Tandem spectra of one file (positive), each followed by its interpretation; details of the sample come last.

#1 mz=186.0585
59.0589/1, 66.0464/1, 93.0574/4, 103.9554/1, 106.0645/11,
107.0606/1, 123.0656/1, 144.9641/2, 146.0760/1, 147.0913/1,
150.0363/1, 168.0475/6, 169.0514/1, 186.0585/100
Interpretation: Ion C8H12NO2S+, likely [M+H]+ of C8H11NO2S; structure open. (p = 0.91). RT 4 s.
Peaks: m/z 93.0574 C6H7N+•; m/z 106.0645 C7H8N+ (loss of CH4O2S); m/z 150.0363 C8H8NS+ (loss of 2 H2O); m/z 168.0475 C8H10NOS+ (loss of H2O); m/z 186.0585 C8H12NO2S+ (precursor)

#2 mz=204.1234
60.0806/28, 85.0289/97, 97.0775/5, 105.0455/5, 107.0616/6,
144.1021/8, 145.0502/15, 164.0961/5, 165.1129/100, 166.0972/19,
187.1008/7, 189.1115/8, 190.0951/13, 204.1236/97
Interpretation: Composition C9H18NO4+; not identified further. (p = 0.99). RT 28 s.
Candidates, with the chance of each: Acetylcarnitine, CC(=O)OC(CC(=O)O)C[N+](C)(C)C as [M]+ 26%; (3-acetyloxy-3-carboxypropyl)-trimethylazanium, CC(=O)OC(CC[N+](C)(C)C)C(=O)[O-] as [M]+ 3%; none of these 71%
Peaks: m/z 60.0806 C3H10N+ (loss of C6H8O4); m/z 85.0289 C4H5O2+ (loss of C5H13NO2); m/z 144.1021 C7H14NO2+ (loss of C2H4O2); m/z 145.0502 C6H9O4+ (loss of C3H9N); m/z 165.1129 C7H17O4+ (loss of C2HN); m/z 204.1236 C9H18NO4+ (precursor)

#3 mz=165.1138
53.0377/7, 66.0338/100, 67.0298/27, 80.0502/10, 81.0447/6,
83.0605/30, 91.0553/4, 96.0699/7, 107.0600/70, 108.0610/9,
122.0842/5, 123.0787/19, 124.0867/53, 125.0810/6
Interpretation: Composition C8H13N4+; not identified further. (p = 1.00). RT 10 s.
Peaks: m/z 53.0377 C4H5+ (loss of C4H8N4); m/z 66.0338 C4H4N+ (loss of C4H9N3); m/z 67.0298 C3H3N2+ (loss of C5H10N2); m/z 80.0502 C5H6N+ (loss of C3H7N3); m/z 81.0447 C4H5N2+ (loss of C4H8N2); m/z 83.0605 C4H7N2+ (loss of C4H6N2); m/z 107.0600 C6H7N2+ (loss of C2H6N2); m/z 123.0787 C6H9N3+•; m/z 124.0867 C6H10N3+ (loss of C2H3N)

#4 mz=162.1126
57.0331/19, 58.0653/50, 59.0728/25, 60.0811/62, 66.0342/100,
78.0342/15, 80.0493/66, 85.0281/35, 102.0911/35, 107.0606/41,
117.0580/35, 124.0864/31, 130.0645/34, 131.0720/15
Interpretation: Composition C7H16NO3+; not identified further. (p = 1.00). RT 28 s.
Peaks: m/z 57.0331 C3H5O+ (loss of C4H11NO2); m/z 58.0653 C3H8N+ (loss of C4H8O3); m/z 60.0811 C3H10N+ (loss of C4H6O3); m/z 66.0342 C4H4N+ (loss of C3H12O3); m/z 78.0342 C5H4N+ (loss of C2H12O3); m/z 80.0493 C5H6N+ (loss of C2H10O3); m/z 85.0281 C4H5O2+ (loss of C3H11NO); m/z 102.0911 C5H12NO+ (loss of C2H4O2)

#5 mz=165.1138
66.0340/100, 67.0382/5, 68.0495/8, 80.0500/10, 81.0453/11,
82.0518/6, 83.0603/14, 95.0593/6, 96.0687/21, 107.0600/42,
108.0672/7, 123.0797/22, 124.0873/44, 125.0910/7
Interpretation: Composition C8H13N4+; not identified further. (p = 1.00). RT 12 s.
Peaks: m/z 66.0340 C4H4N+ (loss of C4H9N3); m/z 68.0495 C4H6N+ (loss of C4H7N3); m/z 80.0500 C5H6N+ (loss of C3H7N3); m/z 81.0453 C4H5N2+ (loss of C4H8N2); m/z 83.0603 C4H7N2+ (loss of C4H6N2); m/z 95.0593 C5H7N2+ (loss of C3H6N2); m/z 107.0600 C6H7N2+ (loss of C2H6N2); m/z 123.0797 C6H9N3+•; m/z 124.0873 C6H10N3+ (loss of C2H3N)

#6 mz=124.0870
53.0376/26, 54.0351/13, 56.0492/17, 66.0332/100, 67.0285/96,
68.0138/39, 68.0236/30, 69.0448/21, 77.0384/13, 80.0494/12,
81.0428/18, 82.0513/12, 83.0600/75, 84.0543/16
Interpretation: Composition C6H10N3+; not identified further. Class: Diazines. (p = 1.00). RT 8 s.
Peaks: m/z 53.0376 C4H5+ (loss of C2H5N3); m/z 56.0492 C3H6N+ (loss of C3H4N2); m/z 66.0332 C4H4N+ (loss of C2H6N2); m/z 67.0285 C3H3N2+ (loss of C3H7N); m/z 69.0448 C3H5N2+ (loss of C3H5N); m/z 80.0494 C5H6N+ (loss of CH4N2); m/z 83.0600 C4H7N2+ (loss of C2H3N)

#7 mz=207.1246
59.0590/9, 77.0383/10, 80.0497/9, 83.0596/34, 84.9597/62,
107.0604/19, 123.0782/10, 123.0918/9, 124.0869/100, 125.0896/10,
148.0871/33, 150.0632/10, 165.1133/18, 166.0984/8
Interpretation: Composition C10H15N4O+; not identified further. (p = 0.91). RT 13 s.
Peaks: m/z 77.0383 C6H5+ (loss of C4H10N4O); m/z 80.0497 C5H6N+ (loss of C5H9N3O); m/z 83.0596 C4H7N2+ (loss of C6H8N2O); m/z 107.0604 C6H7N2+ (loss of C4H8N2O); m/z 123.0918 C7H11N2+ (loss of C3H4N2O); m/z 124.0869 C6H10N3+ (loss of C4H5NO); m/z 148.0871 C8H10N3+ (loss of C2H5NO); m/z 165.1133 C8H13N4+ (loss of C2H2O)

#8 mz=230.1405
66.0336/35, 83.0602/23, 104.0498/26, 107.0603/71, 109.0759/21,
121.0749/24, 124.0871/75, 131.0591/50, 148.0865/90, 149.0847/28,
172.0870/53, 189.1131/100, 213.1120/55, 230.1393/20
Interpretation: Ion formula probably C12H16N5+. (p = 0.70). RT 7 s.
Peaks: m/z 66.0336 C4H4N+ (loss of C8H12N4); m/z 83.0602 C4H7N2+ (loss of C8H9N3); m/z 104.0498 C7H6N+ (loss of C5H10N4); m/z 107.0603 C6H7N2+ (loss of C6H9N3); m/z 109.0759 C6H9N2+ (loss of C6H7N3); m/z 124.0871 C6H10N3+ (loss of C6H6N2); m/z 148.0865 C8H10N3+ (loss of C4H6N2); m/z 172.0870 C10H10N3+ (loss of C2H6N2); m/z 189.1131 C10H13N4+ (loss of C2H3N); m/z 230.1393 C12H16N5+ (precursor)

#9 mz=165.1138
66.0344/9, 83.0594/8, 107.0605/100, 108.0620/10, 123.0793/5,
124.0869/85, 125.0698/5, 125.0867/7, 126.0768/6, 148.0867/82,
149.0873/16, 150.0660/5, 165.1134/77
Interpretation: Composition C8H13N4+; not identified further. (p = 1.00). RT 9 s.
Peaks: m/z 66.0344 C4H4N+ (loss of C4H9N3); m/z 83.0594 C4H7N2+ (loss of C4H6N2); m/z 107.0605 C6H7N2+ (loss of C2H6N2); m/z 124.0869 C6H10N3+ (loss of C2H3N); m/z 148.0867 C8H10N3+ (loss of NH3); m/z 165.1134 C8H13N4+ (precursor)

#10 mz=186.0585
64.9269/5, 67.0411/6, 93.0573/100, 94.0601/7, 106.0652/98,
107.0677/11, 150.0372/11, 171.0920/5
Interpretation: Ion C8H12NO2S+, likely [M+H]+ of C8H11NO2S; structure open. Class: Pyridines and derivatives. (p = 0.98). RT 5 s.
Peaks: m/z 93.0573 C6H7N+•; m/z 106.0652 C7H8N+ (loss of CH4O2S); m/z 150.0372 C8H8NS+ (loss of 2 H2O)

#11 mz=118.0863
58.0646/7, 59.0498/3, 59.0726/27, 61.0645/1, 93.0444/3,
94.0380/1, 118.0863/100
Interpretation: Composition C5H12NO2+; not identified further. (p = 1.00). RT 12 s.
Candidates for C5H12NO2 [M]+, with the chance of each: methoxycarbonyl(trimethyl)azanium, COC(=O)[N+](C)(C)C 25%; C[N+](C)(C)COC=O (in silico) 4%; none of these 71%
Peaks: m/z 58.0646 C3H8N+ (loss of C2H4O2); m/z 59.0498 C3H7O+ (loss of C2H5NO); m/z 61.0645 C3H9O+ (loss of C2H3NO); m/z 118.0863 C5H12NO2+ (precursor)

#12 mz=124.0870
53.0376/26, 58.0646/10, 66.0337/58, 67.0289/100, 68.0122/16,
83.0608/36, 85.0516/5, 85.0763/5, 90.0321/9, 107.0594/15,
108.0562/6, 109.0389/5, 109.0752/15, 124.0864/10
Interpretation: Composition C6H10N3+; not identified further. Class: Diazines. (p = 1.00). RT 35 s.
Peaks: m/z 53.0376 C4H5+ (loss of C2H5N3); m/z 58.0646 C3H8N+ (loss of C3H2N2); m/z 66.0337 C4H4N+ (loss of C2H6N2); m/z 67.0289 C3H3N2+ (loss of C3H7N); m/z 83.0608 C4H7N2+ (loss of C2H3N); m/z 85.0763 C4H9N2+ (loss of C2HN); m/z 107.0594 C6H7N2+ (loss of NH3); m/z 108.0562 C5H6N3+ (loss of CH4); m/z 124.0864 C6H10N3+ (precursor)

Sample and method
Organism: Mus musculus
Sample: method: lipidomics CSH positive MS/MS; material: gastric corpus isolated glands
Dataset: Metabolomics Workbench ST000354 - GNPS - Metabolite comparison of mouse gastric tissue and glands
